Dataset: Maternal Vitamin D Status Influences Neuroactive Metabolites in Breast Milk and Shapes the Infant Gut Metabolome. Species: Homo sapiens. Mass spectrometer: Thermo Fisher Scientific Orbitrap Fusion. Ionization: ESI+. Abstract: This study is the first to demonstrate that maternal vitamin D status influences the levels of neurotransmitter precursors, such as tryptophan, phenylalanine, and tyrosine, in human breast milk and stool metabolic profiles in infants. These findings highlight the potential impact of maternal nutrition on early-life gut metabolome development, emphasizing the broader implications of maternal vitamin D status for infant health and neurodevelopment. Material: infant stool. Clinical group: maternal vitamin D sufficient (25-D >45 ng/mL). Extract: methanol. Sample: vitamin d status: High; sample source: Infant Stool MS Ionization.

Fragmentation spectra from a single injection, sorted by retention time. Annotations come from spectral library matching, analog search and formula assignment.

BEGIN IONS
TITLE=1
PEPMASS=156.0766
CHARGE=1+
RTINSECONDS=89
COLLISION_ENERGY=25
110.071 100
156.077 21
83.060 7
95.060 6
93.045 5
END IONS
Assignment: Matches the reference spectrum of histidine. Formula C6H9N3O2, ion [M+H]+, structure c1nc[nH]c1CC(N)C(=O)O.
Fragment ions: m/z 83.060 C4H7N2+ from *Cc1cnc[nH]1; m/z 93.045 C5H5N2+ (loss of CH5NO2); m/z 95.060 C5H7N2+ (loss of CH3NO2); m/z 110.071 C5H8N3+ histidine immonium; m/z 156.077 precursor

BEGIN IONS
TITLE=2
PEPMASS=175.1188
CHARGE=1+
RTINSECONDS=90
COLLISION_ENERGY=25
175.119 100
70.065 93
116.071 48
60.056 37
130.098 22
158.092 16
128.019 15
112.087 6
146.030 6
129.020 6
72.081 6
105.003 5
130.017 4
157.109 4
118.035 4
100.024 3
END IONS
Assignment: Putatively Arginine (C6H14N4O2, [M+H]+): N=C(N)NCCCC(N)C(=O)O.
Fragment ions: m/z 70.065 C4H8N+; m/z 72.081 C4H10N+; m/z 112.087 C5H10N3+ (loss of CH5NO2); m/z 116.071 C5H10NO2+ from *CCCC(N)C(=O)O; m/z 130.098 C5H12N3O+ (loss of CH3NO); m/z 157.109 C6H13N4O+ (loss of H2O); m/z 158.092 C6H12N3O2+ (loss of NH3); m/z 175.119 precursor

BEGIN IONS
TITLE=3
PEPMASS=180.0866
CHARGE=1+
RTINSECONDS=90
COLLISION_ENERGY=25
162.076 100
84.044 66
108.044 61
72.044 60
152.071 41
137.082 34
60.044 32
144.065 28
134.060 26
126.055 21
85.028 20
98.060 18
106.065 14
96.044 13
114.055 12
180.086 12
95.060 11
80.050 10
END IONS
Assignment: Ion C6H14NO5+, likely [M+H]+ of C6H13NO5; structure open.
Fragment ions: m/z 60.044 C2H6NO+; m/z 72.044 C3H6NO+; m/z 80.050 C5H6N+; m/z 84.044 C4H6NO+ (loss of C2H8O4); m/z 85.028 C4H5O2+ (loss of C2H9NO3); m/z 96.044 C5H6NO+ (loss of CH8O4); m/z 98.060 C5H8NO+ (loss of CH6O4); m/z 108.044 C6H6NO+ (loss of H8O4); m/z 114.055 C5H8NO2+ (loss of CH6O3); m/z 126.055 C6H8NO2+ (loss of 3 H2O); m/z 144.065 C6H10NO3+ (loss of 2 H2O); m/z 162.076 C6H12NO4+ (loss of H2O); m/z 180.086 precursor
Chance of each structure for C6H13NO5 [M+H]+: 5-[(1S)-1,2-dihydroxyethyl]pyrrolidine-2,3,4-triol, OCC(O)C1NC(O)C(O)C1O 4%; Glucosamine, NC1C(O)OC(CO)C(O)C1O 4%; Nojirimycin, OCC1NC(O)C(O)C(O)C1O 4%; 2-amino-3,4,5,6-tetrahydroxyhexanal, NC(C=O)C(O)C(O)C(O)CO 3%; other 85%

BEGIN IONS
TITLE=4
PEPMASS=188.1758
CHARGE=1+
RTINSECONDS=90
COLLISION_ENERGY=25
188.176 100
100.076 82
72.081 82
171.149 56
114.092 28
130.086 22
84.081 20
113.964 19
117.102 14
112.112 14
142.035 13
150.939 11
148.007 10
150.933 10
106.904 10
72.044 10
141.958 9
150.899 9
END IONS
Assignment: Formula C9H21N3O, ion [M+H]+. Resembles N1-Acetylspermidine (CC(=O)NCCCNCCCCN) but not peak for peak; possibly an isomer.
Fragment ions: m/z 72.044 C3H6NO+; m/z 72.081 C4H10N+; m/z 84.081 C5H10N+; m/z 100.076 C5H10NO+ (loss of C4H12N2); m/z 112.112 C7H14N+ (loss of C2H8N2O); m/z 114.092 C6H12NO+ (loss of C3H10N2); m/z 117.102 C5H13N2O+ (loss of C4H9N); m/z 171.149 C9H19N2O+ (loss of NH3); m/z 188.176 precursor

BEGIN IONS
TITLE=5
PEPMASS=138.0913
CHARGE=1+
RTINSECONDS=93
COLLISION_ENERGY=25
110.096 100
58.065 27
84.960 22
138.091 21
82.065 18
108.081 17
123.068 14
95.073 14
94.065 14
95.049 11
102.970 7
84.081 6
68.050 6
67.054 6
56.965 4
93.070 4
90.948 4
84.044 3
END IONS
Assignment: Ion formula C8H12NO+; adduct and structure open.
Fragment ions: m/z 58.065 C3H8N+ (loss of C5H4O); m/z 67.054 C5H7+ (loss of C3H5NO); m/z 68.050 C4H6N+ (loss of C4H6O); m/z 82.065 C5H8N+ (loss of C3H4O); m/z 84.081 C5H10N+ (loss of C3H2O); m/z 94.065 C6H8N+ (loss of C2H4O); m/z 95.049 C6H7O+ (loss of C2H5N); m/z 108.081 C7H10N+ (loss of CH2O); m/z 110.096 C7H12N+ (loss of CO); m/z 123.068 C7H9NO+•; m/z 138.091 precursor

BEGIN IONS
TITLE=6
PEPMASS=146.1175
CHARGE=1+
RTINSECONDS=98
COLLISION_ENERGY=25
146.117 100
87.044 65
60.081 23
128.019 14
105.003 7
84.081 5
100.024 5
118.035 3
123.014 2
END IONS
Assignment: Ion formula C7H16NO2+; adduct and structure open.
Fragment ions: m/z 60.081 C3H10N+ (loss of C4H6O2); m/z 84.081 C5H10N+ (loss of C2H6O2); m/z 87.044 C4H7O2+ (loss of C3H9N); m/z 146.117 precursor
Chance of each structure for C7H16NO2 [M]+: Acetylcholine, CC(=O)OCC[N+](C)(C)C 36%; 1-acetyloxyethyl(trimethyl)azanium, CC(=O)OC(C)[N+](C)(C)C 3%; 2-formyloxypropyl(trimethyl)azanium, CC(C[N+](C)(C)C)OC=O 3%; Deoxycarnitine, C[N+](C)(C)CCCC(=O)O 3%; other 55%

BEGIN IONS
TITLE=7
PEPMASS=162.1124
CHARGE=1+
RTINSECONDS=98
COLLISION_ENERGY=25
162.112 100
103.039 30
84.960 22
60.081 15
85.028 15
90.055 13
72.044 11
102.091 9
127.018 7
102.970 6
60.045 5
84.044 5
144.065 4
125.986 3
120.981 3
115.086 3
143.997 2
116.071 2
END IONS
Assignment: Ion formula C7H16NO3+; adduct and structure open.
Fragment ions: m/z 60.045 C2H6NO+; m/z 60.081 C3H10N+; m/z 72.044 C3H6NO+ (loss of C4H10O2); m/z 84.044 C4H6NO+ (loss of C3H10O2); m/z 85.028 C4H5O2+ (loss of C3H11NO); m/z 90.055 C3H8NO2+ (loss of C4H8O); m/z 102.091 C5H12NO+ (loss of C2H4O2); m/z 103.039 C4H7O3+ (loss of C3H9N); m/z 116.071 C5H10NO2+ (loss of C2H6O); m/z 162.112 precursor

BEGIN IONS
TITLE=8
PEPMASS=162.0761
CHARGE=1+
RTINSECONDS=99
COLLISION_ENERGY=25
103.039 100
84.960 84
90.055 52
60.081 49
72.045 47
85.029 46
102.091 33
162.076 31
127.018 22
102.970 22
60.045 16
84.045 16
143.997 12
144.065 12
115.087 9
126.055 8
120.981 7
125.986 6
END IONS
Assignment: Ion formula C6H12NO4+; adduct and structure open.
Fragment ions: m/z 60.045 C2H6NO+; m/z 60.081 C3H10N+; m/z 72.045 C3H6NO+ (loss of C3H6O3); m/z 84.045 C4H6NO+ (loss of C2H6O3); m/z 85.029 C4H5O2+ (loss of C2H7NO2); m/z 90.055 C3H8NO2+ (loss of C3H4O2); m/z 103.039 C4H7O3+ (loss of C2H5NO); m/z 126.055 C6H8NO2+ (loss of 2 H2O); m/z 144.065 C6H10NO3+ (loss of H2O); m/z 162.076 precursor

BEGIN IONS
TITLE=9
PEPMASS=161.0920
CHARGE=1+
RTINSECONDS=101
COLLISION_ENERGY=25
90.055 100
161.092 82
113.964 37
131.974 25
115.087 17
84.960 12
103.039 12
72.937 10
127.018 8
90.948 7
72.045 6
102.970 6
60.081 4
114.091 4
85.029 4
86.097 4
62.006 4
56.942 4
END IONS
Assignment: Ion C6H13N2O3+, likely [M+H]+ of C6H12N2O3; structure open.
Fragment ions: m/z 60.081 C3H10N+; m/z 72.045 C3H6NO+ (loss of C3H7NO2); m/z 85.029 C4H5O2+ (loss of C2H8N2O); m/z 86.097 C5H12N+ (loss of CHNO3); m/z 90.055 C3H8NO2+ (loss of C3H5NO); m/z 103.039 C4H7O3+ (loss of C2H6N2); m/z 115.087 C5H11N2O+ (loss of CH2O2); m/z 161.092 precursor
Chance of each structure for C6H12N2O3 [M+H]+: alanyl-L-alanine, CC(N)C(=O)NC(C)C(=O)O 33%; other 67%

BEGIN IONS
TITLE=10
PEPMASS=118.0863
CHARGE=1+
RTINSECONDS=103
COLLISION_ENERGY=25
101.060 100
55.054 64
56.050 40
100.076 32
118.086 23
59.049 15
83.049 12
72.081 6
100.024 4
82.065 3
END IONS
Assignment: Level 3: C5H11NO2 | [M+H]+ | 5-aminopentanoate or isomer | NCCCCC(=O)O Ambiguous: 3-Amino-2,2-dimethylpropanoic acid (CC(C)(CN)C(=O)O) fits too.
Fragment ions: m/z 55.054 C4H7+ (loss of CH5NO2); m/z 56.050 C3H6N+ (loss of C2H6O2); m/z 59.049 C3H7O+ (loss of C2H5NO); m/z 72.081 C4H10N+ (loss of CH2O2); m/z 82.065 C5H8N+ (loss of 2 H2O); m/z 83.049 C5H7O+ (loss of H2O + NH3); m/z 100.076 C5H10NO+ (loss of H2O); m/z 101.060 C5H9O2+ (loss of NH3); m/z 118.086 precursor

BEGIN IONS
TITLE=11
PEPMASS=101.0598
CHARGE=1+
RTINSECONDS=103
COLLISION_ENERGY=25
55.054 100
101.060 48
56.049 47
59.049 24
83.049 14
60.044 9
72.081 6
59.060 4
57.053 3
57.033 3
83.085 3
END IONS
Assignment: Ion formula C5H9O2+; adduct and structure open. Possibly formed in the source.
Fragment ions: m/z 55.054 C4H7+ (loss of CH2O2); m/z 59.049 C3H7O+ (loss of C2H2O); m/z 83.049 C5H7O+ (loss of H2O); m/z 101.060 precursor

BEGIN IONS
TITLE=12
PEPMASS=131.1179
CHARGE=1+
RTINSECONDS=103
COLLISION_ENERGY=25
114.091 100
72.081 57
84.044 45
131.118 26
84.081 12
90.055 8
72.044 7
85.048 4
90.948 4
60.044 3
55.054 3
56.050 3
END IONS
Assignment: Level 3: C6H14N2O | [M+H]+ | N-acetylputrescine or isomer | CC(=O)NCCCCN.
Fragment ions: m/z 55.054 C4H7+ (loss of C2H8N2O); m/z 60.044 C2H6NO+ (loss of C4H9N); m/z 72.044 C3H6NO+ (loss of C3H9N); m/z 72.081 C4H10N+ (loss of C2H5NO); m/z 84.081 C5H10N+ (loss of CH5NO); m/z 114.091 C6H12NO+ (loss of NH3); m/z 131.118 precursor
